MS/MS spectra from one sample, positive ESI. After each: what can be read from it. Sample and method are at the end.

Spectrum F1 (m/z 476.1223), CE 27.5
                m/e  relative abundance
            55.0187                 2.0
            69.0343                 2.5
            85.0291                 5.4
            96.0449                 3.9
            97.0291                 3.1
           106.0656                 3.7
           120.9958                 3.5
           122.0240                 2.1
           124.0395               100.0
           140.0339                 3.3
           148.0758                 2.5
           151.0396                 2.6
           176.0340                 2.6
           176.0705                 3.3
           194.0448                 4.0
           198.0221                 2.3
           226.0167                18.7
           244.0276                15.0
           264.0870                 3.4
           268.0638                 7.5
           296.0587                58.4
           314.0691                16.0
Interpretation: Formula only (level 4): ion C19H26NO11S+; adduct uncertain.
Peak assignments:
  314.0691: C13H16NO6S+ (loss of C6H10O5)
  296.0587: C13H14NO5S+ (loss of C6H12O6)
  268.0638: C12H14NO4S+
  244.0276: C9H10NO5S+
  226.0167: C9H8NO4S+
  194.0448: C9H8NO4+
  85.0291: C4H5O2+

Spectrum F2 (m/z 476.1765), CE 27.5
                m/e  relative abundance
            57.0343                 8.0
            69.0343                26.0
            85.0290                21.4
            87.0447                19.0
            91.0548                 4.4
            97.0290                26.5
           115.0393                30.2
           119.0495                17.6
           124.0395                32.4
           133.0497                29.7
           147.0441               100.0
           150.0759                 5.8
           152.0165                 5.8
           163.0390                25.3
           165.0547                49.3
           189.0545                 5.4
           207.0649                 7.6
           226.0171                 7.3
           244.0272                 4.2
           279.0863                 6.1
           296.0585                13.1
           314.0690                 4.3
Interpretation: The ion is C20H30NO12+.
Peak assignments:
  279.0863: C14H15O6+ (loss of C6H15NO6)
  207.0649: C11H11O4+
  189.0545: C11H9O3+
  165.0547: C9H9O3+
  163.0390: C9H7O3+
  150.0759: C5H12NO4+
  147.0441: C9H7O2+
  133.0497: C5H9O4+
  119.0495: C8H7O+
  115.0393: C5H7O3+
  97.0290: C5H5O2+
  91.0548: C7H7+
  87.0447: C4H7O2+
  85.0290: C4H5O2+
  69.0343: C4H5O+
  57.0343: C3H5O+

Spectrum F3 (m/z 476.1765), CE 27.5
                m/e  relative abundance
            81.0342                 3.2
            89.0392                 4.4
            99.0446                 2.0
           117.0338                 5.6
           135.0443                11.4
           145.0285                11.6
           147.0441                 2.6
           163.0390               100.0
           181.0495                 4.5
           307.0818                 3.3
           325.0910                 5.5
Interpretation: Ion C20H30NO12+, likely [M+NH4]+ of C20H26O12; structure open.
Peak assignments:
  181.0495: C9H9O4+
  163.0390: C9H7O3+
  145.0285: C9H5O2+
  135.0443: C8H7O2+
  117.0338: C8H5O+
  89.0392: C7H5+
